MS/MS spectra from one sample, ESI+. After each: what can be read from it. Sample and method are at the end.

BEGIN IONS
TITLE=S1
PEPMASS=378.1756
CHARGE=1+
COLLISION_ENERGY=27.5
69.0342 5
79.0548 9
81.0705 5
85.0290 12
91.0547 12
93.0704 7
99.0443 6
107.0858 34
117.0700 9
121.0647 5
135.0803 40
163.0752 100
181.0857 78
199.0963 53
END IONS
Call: Likely formula C16H24O9 ([M+NH4]+, ion C16H28NO9+). Class: Prenol lipids. Confidence 0.97.
Peak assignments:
  199.0963: C10H15O4+
  181.0857: C10H13O3+
  163.0752: C10H11O2+
  135.0803: C9H11O+
  121.0647: C8H9O+
  117.0700: C9H9+
  107.0858: C8H11+
  99.0443: C5H7O2+
  93.0704: C7H9+
  91.0547: C7H7+
  85.0290: C4H5O2+
  81.0705: C6H9+
  79.0548: C6H7+
  69.0342: C4H5O+

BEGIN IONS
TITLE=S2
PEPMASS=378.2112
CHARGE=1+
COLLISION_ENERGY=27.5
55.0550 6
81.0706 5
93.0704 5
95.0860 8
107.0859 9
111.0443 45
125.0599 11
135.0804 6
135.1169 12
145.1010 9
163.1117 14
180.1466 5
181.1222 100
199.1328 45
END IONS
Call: Likely formula C17H28O8 ([M+NH4]+, ion C17H32NO8+). Confidence 0.98.
Peak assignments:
  199.1328: C11H19O3+
  181.1222: C11H17O2+
  163.1117: C11H15O+
  145.1010: C11H13+
  135.1169: C10H15+
  135.0804: C9H11O+
  125.0599: C7H9O2+
  111.0443: C6H7O2+
  107.0859: C8H11+
  95.0860: C7H11+
  93.0704: C7H9+
  81.0706: C6H9+
  55.0550: C4H7+

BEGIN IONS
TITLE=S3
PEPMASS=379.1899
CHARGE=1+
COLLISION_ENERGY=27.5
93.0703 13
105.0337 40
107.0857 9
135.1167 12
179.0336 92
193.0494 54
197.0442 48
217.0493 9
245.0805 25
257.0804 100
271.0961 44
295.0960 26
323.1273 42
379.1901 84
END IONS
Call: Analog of Clusiacyclol A (CC12CCC3C1C(c1c(cc(O)c(C(=O)c4ccccc4)c1O)O2)C3(C)C); mass difference +14.0157, +CH2. Likely C24H26O4, observed as [M+H]+. Treat the relationship as a lead only.
Peak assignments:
  379.1901: C24H27O4+ (precursor)
  323.1273: C20H19O4+
  295.0960: C18H15O4+
  271.0961: C16H15O4+
  257.0804: C15H13O4+
  245.0805: C14H13O4+
  217.0493: C12H9O4+
  193.0494: C10H9O4+
  179.0336: C9H7O4+
  135.1167: C10H15+
  107.0857: C8H11+
  105.0337: C7H5O+
  93.0703: C7H9+

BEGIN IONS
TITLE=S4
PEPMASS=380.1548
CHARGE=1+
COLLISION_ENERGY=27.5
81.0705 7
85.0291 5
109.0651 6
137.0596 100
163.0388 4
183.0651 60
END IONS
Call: Likely formula C15H22O10 ([M+NH4]+, ion C15H26NO10+). Confidence 0.97.
Peak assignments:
  183.0651: C9H11O4+
  163.0388: C9H7O3+
  137.0596: C8H9O2+
  109.0651: C7H9O+
  85.0291: C4H5O2+
  81.0705: C6H9+
Structure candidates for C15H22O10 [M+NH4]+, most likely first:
  Antirrhinoside, CC12OC1C(O)C1(O)C=COC(OC3OC(CO)C(O)C(O)C3O)C12 0.07
  catalpol, OCC1OC(OC2OC=CC3C(O)C4OC4(CO)C23)C(O)C(O)C1O 0.05
  something else 0.88

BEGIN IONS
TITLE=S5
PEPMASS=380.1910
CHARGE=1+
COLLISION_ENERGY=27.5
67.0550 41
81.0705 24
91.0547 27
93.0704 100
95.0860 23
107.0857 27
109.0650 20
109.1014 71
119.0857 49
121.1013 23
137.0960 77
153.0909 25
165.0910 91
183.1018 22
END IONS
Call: Likely formula C16H26O9 ([M+NH4]+, ion C16H30NO9+). Class: Prenol lipids. Confidence 1.00.
Peak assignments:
  183.1018: C10H15O3+
  165.0910: C10H13O2+
  153.0909: C9H13O2+
  137.0960: C9H13O+
  121.1013: C9H13+
  119.0857: C9H11+
  109.1014: C8H13+
  109.0650: C7H9O+
  107.0857: C8H11+
  95.0860: C7H11+
  93.0704: C7H9+
  91.0547: C7H7+
  81.0705: C6H9+
  67.0550: C5H7+

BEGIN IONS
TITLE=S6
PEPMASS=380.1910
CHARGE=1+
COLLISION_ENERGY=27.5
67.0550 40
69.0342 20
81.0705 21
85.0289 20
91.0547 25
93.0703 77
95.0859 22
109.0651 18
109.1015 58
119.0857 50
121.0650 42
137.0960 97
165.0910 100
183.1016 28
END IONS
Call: Likely formula C16H26O9 ([M+NH4]+, ion C16H30NO9+). Class: Prenol lipids. Confidence 1.00.
Peak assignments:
  183.1016: C10H15O3+
  165.0910: C10H13O2+
  137.0960: C9H13O+
  121.0650: C8H9O+
  119.0857: C9H11+
  109.1015: C8H13+
  109.0651: C7H9O+
  95.0859: C7H11+
  93.0703: C7H9+
  91.0547: C7H7+
  85.0289: C4H5O2+
  81.0705: C6H9+
  69.0342: C4H5O+
  67.0550: C5H7+

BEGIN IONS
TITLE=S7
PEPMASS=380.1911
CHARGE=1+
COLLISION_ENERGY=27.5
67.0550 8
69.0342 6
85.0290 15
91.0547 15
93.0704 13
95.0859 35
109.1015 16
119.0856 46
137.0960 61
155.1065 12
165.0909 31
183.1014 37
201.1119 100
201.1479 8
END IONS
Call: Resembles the [M+NH4]+ spectrum of Deoxyloganic acid (Not validated) (CC1CCC2C(C(=O)O)=COC(OC3OC(CO)C(O)C(O)C3O)C12, m/z 378.1759); the precursor differs by +H2. Likely C16H26O9, observed as [M+NH4]+. The formula is firmer than the structure.
Peak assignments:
  201.1119: C10H17O4+
  183.1014: C10H15O3+
  165.0909: C10H13O2+
  155.1065: C9H15O2+
  137.0960: C9H13O+
  119.0856: C9H11+
  109.1015: C8H13+
  95.0859: C7H11+
  93.0704: C7H9+
  91.0547: C7H7+
  85.0290: C4H5O2+
  67.0550: C5H7+

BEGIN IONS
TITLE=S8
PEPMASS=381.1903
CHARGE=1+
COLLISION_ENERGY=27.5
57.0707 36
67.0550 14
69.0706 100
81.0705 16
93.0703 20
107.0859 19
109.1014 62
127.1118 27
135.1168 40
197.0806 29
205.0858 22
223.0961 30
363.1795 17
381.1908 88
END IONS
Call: Likely formula C20H28O7 ([M+H]+, ion C20H29O7+). Confidence 0.84.
Peak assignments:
  381.1908: C20H29O7+ (precursor)
  363.1795: C20H27O6+
  223.0961: C12H15O4+
  205.0858: C12H13O3+
  197.0806: C10H13O4+
  135.1168: C10H15+
  127.1118: C8H15O+
  109.1014: C8H13+
  107.0859: C8H11+
  93.0703: C7H9+
  81.0705: C6H9+
  69.0706: C5H9+
  67.0550: C5H7+
  57.0707: C4H9+
Structure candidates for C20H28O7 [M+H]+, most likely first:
  CC(C)=CCC1(O)C(=O)C(C(=O)C(C)C)=C(O)C1(O)C(=O)C=CC(C)(C)O 0.08
  CC(C)=CCC1C(=O)C(C(=O)C(C)C)=C(O)C1(O)C(=O)C=CC(C)(C)OO 0.06
  something else 0.86

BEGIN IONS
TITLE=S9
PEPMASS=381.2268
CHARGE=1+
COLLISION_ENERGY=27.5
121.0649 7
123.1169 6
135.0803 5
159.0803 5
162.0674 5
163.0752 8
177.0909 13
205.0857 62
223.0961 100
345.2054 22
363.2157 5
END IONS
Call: Composition C21H33O6+; not identified further. Confidence 1.00.
Peak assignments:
  363.2157: C21H31O5+
  345.2054: C21H29O4+
  223.0961: C12H15O4+
  205.0857: C12H13O3+
  177.0909: C11H13O2+
  163.0752: C10H11O2+
  159.0803: C11H11O+
  135.0803: C9H11O+
  123.1169: C9H15+
  121.0649: C8H9O+

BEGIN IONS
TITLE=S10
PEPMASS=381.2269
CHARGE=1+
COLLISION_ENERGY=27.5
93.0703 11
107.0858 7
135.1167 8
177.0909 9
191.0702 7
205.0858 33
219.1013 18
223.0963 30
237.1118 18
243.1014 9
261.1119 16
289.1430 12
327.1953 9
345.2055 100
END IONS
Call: Composition C21H33O6+; not identified further. Confidence 0.92.
Peak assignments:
  345.2055: C21H29O4+
  327.1953: C21H27O3+
  237.1118: C13H17O4+
  223.0963: C12H15O4+
  219.1013: C13H15O3+
  205.0858: C12H13O3+
  191.0702: C11H11O3+
  177.0909: C11H13O2+
  135.1167: C10H15+
  107.0858: C8H11+
  93.0703: C7H9+

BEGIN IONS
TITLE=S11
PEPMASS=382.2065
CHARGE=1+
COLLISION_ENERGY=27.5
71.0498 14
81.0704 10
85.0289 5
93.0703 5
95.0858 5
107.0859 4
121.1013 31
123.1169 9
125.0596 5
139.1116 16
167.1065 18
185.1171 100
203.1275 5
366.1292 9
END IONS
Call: Level 3: related to the [M+NH4]+ ion of [(2S,3R,4S,5S,6R)-3,4,5-trihydroxy-6-(hydroxymethyl)oxan-2-yl] (2E,6E)-8-hydroxy-2,6-dimethylocta-2,6-dienoate, CC(=CCO)CCC=C(C)C(=O)OC1OC(CO)C(O)C(O)C1O, with +H2O (+18.0106 Da). That gives C16H32NO9+. The scaffold is a hypothesis.
Peak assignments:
  203.1275: C10H19O4+
  185.1171: C10H17O3+
  167.1065: C10H15O2+
  139.1116: C9H15O+
  125.0596: C7H9O2+
  123.1169: C9H15+
  121.1013: C9H13+
  107.0859: C8H11+
  95.0858: C7H11+
  93.0703: C7H9+
  85.0289: C4H5O2+
  81.0704: C6H9+
  71.0498: C4H7O+

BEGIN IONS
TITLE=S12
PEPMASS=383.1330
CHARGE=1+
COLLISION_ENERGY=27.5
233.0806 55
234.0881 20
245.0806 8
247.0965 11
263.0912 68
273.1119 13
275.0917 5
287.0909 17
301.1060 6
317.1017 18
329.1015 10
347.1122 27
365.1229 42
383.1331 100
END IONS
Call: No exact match. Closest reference: Isobiflorin, Cc1cc(=O)c2c(O)cc(O)c(C3OC(CO)C(O)C(O)C3O)c2o1 ([M+H]+ 355.1024), shifted by +28.0313 (+C2H4). Ion C18H23O9+, neutral C18H22O9. The link is tentative.
Peak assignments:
  383.1331: C18H23O9+ (precursor)
  365.1229: C18H21O8+
  347.1122: C18H19O7+
  329.1015: C18H17O6+
  317.1017: C17H17O6+
  287.0909: C16H15O5+
  275.0917: C15H15O5+
  273.1119: C16H17O4+
  263.0912: C14H15O5+
  247.0965: C14H15O4+
  245.0806: C14H13O4+
  234.0881: C13H14O4+•
  233.0806: C13H13O4+

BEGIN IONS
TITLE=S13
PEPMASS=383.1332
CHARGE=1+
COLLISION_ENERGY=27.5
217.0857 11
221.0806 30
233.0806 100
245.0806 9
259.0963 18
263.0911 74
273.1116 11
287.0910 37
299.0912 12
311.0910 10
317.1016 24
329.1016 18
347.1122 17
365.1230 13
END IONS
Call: Level 3: related to the [M+H]+ ion of Isobiflorin, Cc1cc(=O)c2c(O)cc(O)c(C3OC(CO)C(O)C(O)C3O)c2o1, with +C2H4 (+28.0313 Da). Likely C18H22O9, observed as [M+H]+. The formula is firmer than the structure.
Peak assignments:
  365.1230: C18H21O8+
  347.1122: C18H19O7+
  329.1016: C18H17O6+
  317.1016: C17H17O6+
  287.0910: C16H15O5+
  273.1116: C16H17O4+
  263.0911: C14H15O5+
  259.0963: C15H15O4+
  245.0806: C14H13O4+
  233.0806: C13H13O4+
  221.0806: C12H13O4+
  217.0857: C13H13O3+

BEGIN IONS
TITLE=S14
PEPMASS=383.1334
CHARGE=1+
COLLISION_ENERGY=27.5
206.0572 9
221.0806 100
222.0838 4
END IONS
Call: Composition C18H23O9+; not identified further. Class: Cinnamic acids and derivatives. Confidence 1.00.
Peak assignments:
  221.0806: C12H13O4+

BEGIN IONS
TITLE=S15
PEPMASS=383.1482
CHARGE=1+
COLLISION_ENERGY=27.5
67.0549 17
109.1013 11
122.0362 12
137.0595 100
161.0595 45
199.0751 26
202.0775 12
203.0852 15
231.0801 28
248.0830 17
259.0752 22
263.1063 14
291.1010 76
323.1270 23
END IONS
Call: Composition C22H23O6+; not identified further. Confidence 1.00.
Peak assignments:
  323.1270: C20H19O4+
  291.1010: C19H15O3+
  263.1063: C18H15O2+
  248.0830: C17H12O2+•
  231.0801: C17H11O+
  203.0852: C16H11+
  202.0775: C16H10+•
  199.0751: C13H11O2+
  161.0595: C10H9O2+
  137.0595: C8H9O2+
  122.0362: C7H6O2+•
  109.1013: C8H13+
  67.0549: C5H7+

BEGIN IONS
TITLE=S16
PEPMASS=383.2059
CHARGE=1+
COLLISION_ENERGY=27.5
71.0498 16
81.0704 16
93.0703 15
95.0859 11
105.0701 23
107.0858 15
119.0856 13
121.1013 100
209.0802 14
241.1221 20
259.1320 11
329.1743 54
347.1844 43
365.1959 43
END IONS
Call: Composition C20H31O7+; not identified further. Confidence 0.98.
Peak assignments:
  365.1959: C20H29O6+
  347.1844: C20H27O5+
  329.1743: C20H25O4+
  209.0802: C11H13O4+
  121.1013: C9H13+
  119.0856: C9H11+
  107.0858: C8H11+
  105.0701: C8H9+
  95.0859: C7H11+
  93.0703: C7H9+
  81.0704: C6H9+
  71.0498: C4H7O+

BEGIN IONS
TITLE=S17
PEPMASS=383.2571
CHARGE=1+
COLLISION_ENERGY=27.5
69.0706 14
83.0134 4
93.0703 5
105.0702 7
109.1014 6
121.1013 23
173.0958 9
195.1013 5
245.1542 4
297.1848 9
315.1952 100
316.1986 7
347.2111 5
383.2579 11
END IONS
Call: Ion formula probably C25H35O3+. Confidence 0.83.
Peak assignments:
  383.2579: C25H35O3+ (precursor)
  315.1952: C20H27O3+
  297.1848: C20H25O2+
  245.1542: C16H21O2+
  195.1013: C11H15O3+
  173.0958: C12H13O+
  121.1013: C9H13+
  109.1014: C8H13+
  105.0702: C8H9+
  93.0703: C7H9+
  83.0134: C4H3O2+
  69.0706: C5H9+

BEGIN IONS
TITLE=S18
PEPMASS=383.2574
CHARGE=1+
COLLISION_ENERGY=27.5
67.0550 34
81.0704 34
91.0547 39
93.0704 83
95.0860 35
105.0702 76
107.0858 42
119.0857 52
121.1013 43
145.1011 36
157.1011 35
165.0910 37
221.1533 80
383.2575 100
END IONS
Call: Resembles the [M+H-H2O]+ spectrum of 5-[2-(furan-3-yl)ethyl]-8-hydroxy-5,6,8a-trimethyl-3,4,4a,6,7,8-hexahydronaphthalene-1-carboxylic acid (CC1CC(O)C2(C)C(C(=O)O)=CCCC2C1(C)CCc1ccoc1, m/z 315.1955); the precursor differs by +C5H8. That gives C25H35O3+. Treat the relationship as a lead only.
Peak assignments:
  383.2575: C25H35O3+ (precursor)
  157.1011: C12H13+
  145.1011: C11H13+
  121.1013: C9H13+
  119.0857: C9H11+
  107.0858: C8H11+
  105.0702: C8H9+
  95.0860: C7H11+
  93.0704: C7H9+
  91.0547: C7H7+
  81.0704: C6H9+
  67.0550: C5H7+

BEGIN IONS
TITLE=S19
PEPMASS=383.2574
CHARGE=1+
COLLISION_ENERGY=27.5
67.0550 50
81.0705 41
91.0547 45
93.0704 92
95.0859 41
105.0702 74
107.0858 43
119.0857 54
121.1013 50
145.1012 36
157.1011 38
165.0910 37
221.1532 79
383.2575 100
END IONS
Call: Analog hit: 5-[2-(furan-3-yl)ethyl]-8-hydroxy-5,6,8a-trimethyl-3,4,4a,6,7,8-hexahydronaphthalene-1-carboxylic acid | CC1CC(O)C2(C)C(C(=O)O)=CCCC2C1(C)CCc1ccoc1 | [M+H-H2O]+ | delta +68.0626 | +C5H8. Ion formula C25H35O3+. The scaffold is a hypothesis.
Peak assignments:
  383.2575: C25H35O3+ (precursor)
  157.1011: C12H13+
  145.1012: C11H13+
  121.1013: C9H13+
  119.0857: C9H11+
  107.0858: C8H11+
  105.0702: C8H9+
  95.0859: C7H11+
  93.0704: C7H9+
  91.0547: C7H7+
  81.0705: C6H9+
  67.0550: C5H7+

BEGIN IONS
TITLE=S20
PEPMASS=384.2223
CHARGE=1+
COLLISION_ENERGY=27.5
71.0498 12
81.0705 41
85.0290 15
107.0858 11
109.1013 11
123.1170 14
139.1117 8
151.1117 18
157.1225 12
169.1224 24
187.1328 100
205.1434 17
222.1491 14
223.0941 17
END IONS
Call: Likely formula C16H30O9 ([M+NH4]+, ion C16H34NO9+). Confidence 0.98.
Peak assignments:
  222.1491: C13H20NO2+
  205.1434: C10H21O4+
  187.1328: C10H19O3+
  169.1224: C10H17O2+
  157.1225: C9H17O2+
  151.1117: C10H15O+
  139.1117: C9H15O+
  123.1170: C9H15+
  109.1013: C8H13+
  107.0858: C8H11+
  85.0290: C4H5O2+
  81.0705: C6H9+
  71.0498: C4H7O+

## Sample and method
Organism listed for the study: Hypericum longistylum
Mass spectrometer: Q Exactive
Project: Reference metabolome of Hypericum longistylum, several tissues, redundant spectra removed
